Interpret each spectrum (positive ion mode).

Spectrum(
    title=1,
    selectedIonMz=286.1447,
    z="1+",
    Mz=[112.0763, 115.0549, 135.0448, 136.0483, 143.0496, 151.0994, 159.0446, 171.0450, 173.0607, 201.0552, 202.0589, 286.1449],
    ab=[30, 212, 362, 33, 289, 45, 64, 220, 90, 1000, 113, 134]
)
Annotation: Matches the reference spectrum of Piperine. Formula C17H19NO3, ion [M+H]+, structure O=C(C=CC=Cc1ccc2c(c1)OCO2)N1CCCCC1. Retention 6.0 min.
Peak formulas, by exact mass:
- m/z 286.1449 C17H20NO3+ (precursor)
- m/z 201.0552 C12H9O3+
- m/z 173.0607 C11H9O2+
- m/z 171.0450 C11H7O2+
- m/z 159.0446 C10H7O2+
- m/z 143.0496 C10H7O+
- m/z 135.0448 C8H7O2+
- m/z 115.0549 C9H7+
- m/z 112.0763 C6H10NO+

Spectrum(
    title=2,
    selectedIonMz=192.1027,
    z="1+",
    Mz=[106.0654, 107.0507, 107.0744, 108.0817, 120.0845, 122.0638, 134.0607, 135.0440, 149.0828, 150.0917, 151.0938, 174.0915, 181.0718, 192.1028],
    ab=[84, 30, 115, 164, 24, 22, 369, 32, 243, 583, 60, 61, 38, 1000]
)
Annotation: Composition C11H14NO2+; not identified further. Confidence 1.00. Retention 2.8 min.
Peak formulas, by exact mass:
- m/z 192.1028 C11H14NO2+ (precursor)
- m/z 174.0915 C11H12NO+
- m/z 150.0917 C9H12NO+
- m/z 135.0440 C8H7O2+
- m/z 134.0607 C8H8NO+
- m/z 108.0817 C7H10N+
- m/z 107.0744 C7H9N+•
- m/z 106.0654 C7H8N+

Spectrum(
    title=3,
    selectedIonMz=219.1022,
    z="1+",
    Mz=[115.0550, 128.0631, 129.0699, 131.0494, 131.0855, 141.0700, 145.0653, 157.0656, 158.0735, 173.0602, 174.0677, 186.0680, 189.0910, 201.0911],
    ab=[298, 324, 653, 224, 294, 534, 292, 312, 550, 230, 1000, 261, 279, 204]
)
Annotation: Composition C13H15O3+; not identified further. Confidence 1.00. Retention 4.3 min.
Peak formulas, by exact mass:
- m/z 201.0911 C13H13O2+
- m/z 189.0910 C12H13O2+
- m/z 186.0680 C12H10O2+•
- m/z 174.0677 C11H10O2+•
- m/z 173.0602 C11H9O2+
- m/z 158.0735 C11H10O+•
- m/z 157.0656 C11H9O+
- m/z 145.0653 C10H9O+
- m/z 141.0700 C11H9+
- m/z 131.0855 C10H11+
- m/z 131.0494 C9H7O+
- m/z 129.0699 C10H9+
- m/z 128.0631 C10H8+•
- m/z 115.0550 C9H7+

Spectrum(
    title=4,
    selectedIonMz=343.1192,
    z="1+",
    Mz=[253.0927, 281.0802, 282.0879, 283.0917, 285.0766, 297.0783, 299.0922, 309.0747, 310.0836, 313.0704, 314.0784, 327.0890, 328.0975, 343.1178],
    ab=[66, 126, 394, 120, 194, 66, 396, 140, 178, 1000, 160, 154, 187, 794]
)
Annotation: Scutellarein tetramethyl ether, C19H18O6, [M+H]+, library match (level 2). SMILES COc1ccc(-c2cc(=O)c3c(OC)c(OC)c(OC)cc3o2)cc1 Could also be zapotin (COc1cccc(OC)c1-c1cc(=O)c2c(OC)c(OC)ccc2o1). Retention 5.8 min.
Peak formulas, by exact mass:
- m/z 343.1178 C19H19O6+ (precursor)
- m/z 327.0890 C18H15O6+
- m/z 310.0836 C18H14O5+•
- m/z 299.0922 C17H15O5+
- m/z 297.0783 C17H13O5+
- m/z 285.0766 C16H13O5+

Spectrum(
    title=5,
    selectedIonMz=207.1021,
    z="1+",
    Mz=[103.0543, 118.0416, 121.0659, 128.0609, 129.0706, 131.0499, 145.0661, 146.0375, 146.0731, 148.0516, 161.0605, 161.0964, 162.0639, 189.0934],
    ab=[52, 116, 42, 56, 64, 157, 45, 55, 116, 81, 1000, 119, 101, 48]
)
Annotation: Composition C12H15O3+; not identified further. Likely class: Benzofurans. Confidence 1.00. Retention 3.9 min.
Peak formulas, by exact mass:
- m/z 161.0964 C11H13O+
- m/z 161.0605 C10H9O2+
- m/z 146.0731 C10H10O+•
- m/z 145.0661 C10H9O+
- m/z 131.0499 C9H7O+
- m/z 129.0706 C10H9+
- m/z 121.0659 C8H9O+
- m/z 118.0416 C8H6O+•
- m/z 103.0543 C8H7+

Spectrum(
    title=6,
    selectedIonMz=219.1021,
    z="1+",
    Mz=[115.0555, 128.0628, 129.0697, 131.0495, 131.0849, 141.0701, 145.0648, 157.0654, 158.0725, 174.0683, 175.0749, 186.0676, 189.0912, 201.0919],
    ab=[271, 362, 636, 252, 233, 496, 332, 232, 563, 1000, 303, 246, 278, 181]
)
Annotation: Composition C13H15O3+; not identified further. Confidence 1.00. Retention 3.9 min.
Peak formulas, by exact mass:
- m/z 201.0919 C13H13O2+
- m/z 189.0912 C12H13O2+
- m/z 186.0676 C12H10O2+•
- m/z 174.0683 C11H10O2+•
- m/z 158.0725 C11H10O+•
- m/z 157.0654 C11H9O+
- m/z 145.0648 C10H9O+
- m/z 141.0701 C11H9+
- m/z 131.0495 C9H7O+
- m/z 129.0697 C10H9+
- m/z 128.0628 C10H8+•
- m/z 115.0555 C9H7+

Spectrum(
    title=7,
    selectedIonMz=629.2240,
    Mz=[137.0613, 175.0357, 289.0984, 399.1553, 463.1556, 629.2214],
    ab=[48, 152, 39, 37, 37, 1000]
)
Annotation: No annotation. Retention 3.1 min.

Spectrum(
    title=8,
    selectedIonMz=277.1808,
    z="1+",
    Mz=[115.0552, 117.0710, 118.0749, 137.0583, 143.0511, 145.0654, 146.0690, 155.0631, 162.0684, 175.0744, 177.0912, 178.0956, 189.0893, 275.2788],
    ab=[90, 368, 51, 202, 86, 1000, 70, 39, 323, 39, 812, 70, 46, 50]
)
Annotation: [M+H-H2O]+ of 6-Gingerol (C17H26O4); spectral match. CCCCCC(O)CC(=O)CCc1ccc(O)c(OC)c1. Retention 5.7 min.
Peak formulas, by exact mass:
- m/z 177.0912 C11H13O2+
- m/z 162.0684 C10H10O2+•
- m/z 145.0654 C10H9O+
- m/z 117.0710 C9H9+
- m/z 115.0552 C9H7+

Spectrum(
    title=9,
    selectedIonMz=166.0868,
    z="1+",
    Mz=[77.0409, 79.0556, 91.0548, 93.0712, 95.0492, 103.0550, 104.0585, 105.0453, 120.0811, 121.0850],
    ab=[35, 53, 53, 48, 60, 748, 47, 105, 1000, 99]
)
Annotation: [M+H]+ of Phenylalanine (C9H11NO2); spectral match. NC(Cc1ccccc1)C(=O)O. Retention 0.5 min.
Peak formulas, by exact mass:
- m/z 120.0811 C8H10N+ phenylalanine immonium
- m/z 103.0550 C8H7+
- m/z 95.0492 C6H7O+
- m/z 93.0712 C7H9+
- m/z 91.0548 C7H7+ benzyl/tropylium
- m/z 79.0556 C6H7+

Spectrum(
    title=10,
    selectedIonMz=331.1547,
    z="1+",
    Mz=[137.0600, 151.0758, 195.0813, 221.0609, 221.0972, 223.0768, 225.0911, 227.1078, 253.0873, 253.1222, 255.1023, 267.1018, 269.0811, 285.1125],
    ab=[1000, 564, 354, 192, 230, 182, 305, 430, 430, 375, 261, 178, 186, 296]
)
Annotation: Composition C19H23O5+; not identified further. Confidence 1.00. Retention 4.4 min.
Peak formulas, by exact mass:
- m/z 285.1125 C17H17O4+
- m/z 269.0811 C16H13O4+
- m/z 267.1018 C17H15O3+
- m/z 255.1023 C16H15O3+
- m/z 253.0873 C16H13O3+
- m/z 227.1078 C15H15O2+
- m/z 225.0911 C15H13O2+
- m/z 221.0972 C16H13O+
- m/z 195.0813 C14H11O+
- m/z 151.0758 C9H11O2+
- m/z 137.0600 C8H9O2+

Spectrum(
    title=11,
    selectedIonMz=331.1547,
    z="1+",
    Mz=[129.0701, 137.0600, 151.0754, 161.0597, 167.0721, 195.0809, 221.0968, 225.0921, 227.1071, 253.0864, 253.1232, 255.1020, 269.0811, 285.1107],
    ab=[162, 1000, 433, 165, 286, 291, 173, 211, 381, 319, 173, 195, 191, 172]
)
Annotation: Composition C19H23O5+; not identified further. Confidence 1.00. Retention 3.9 min.
Peak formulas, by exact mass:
- m/z 269.0811 C16H13O4+
- m/z 255.1020 C16H15O3+
- m/z 253.1232 C17H17O2+
- m/z 253.0864 C16H13O3+
- m/z 227.1071 C15H15O2+
- m/z 225.0921 C15H13O2+
- m/z 221.0968 C16H13O+
- m/z 195.0809 C14H11O+
- m/z 167.0721 C9H11O3+
- m/z 161.0597 C10H9O2+
- m/z 151.0754 C9H11O2+
- m/z 137.0600 C8H9O2+
- m/z 129.0701 C10H9+

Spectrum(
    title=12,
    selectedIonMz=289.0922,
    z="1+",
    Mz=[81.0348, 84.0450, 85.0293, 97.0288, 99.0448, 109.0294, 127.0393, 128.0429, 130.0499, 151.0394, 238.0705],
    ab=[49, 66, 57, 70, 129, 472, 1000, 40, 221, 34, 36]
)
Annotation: Composition C12H17O8+; not identified further. Confidence 1.00. Retention 0.4 min.
Peak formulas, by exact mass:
- m/z 127.0393 C6H7O3+
- m/z 109.0294 C6H5O2+
- m/z 99.0448 C5H7O2+
- m/z 97.0288 C5H5O2+
- m/z 85.0293 C4H5O2+
- m/z 81.0348 C5H5O+

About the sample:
Source given for the study: food metagenome
Mass spectrometer: maXis
Method: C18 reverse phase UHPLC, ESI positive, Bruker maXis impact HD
Food category: food_source_plant
Extract: ethanol-water (19:1)
Setting: solid material, frozen
Material: Maple_syrup_100_maple
Title: GFOP - Food - Beverage - Data set 1
MassIVE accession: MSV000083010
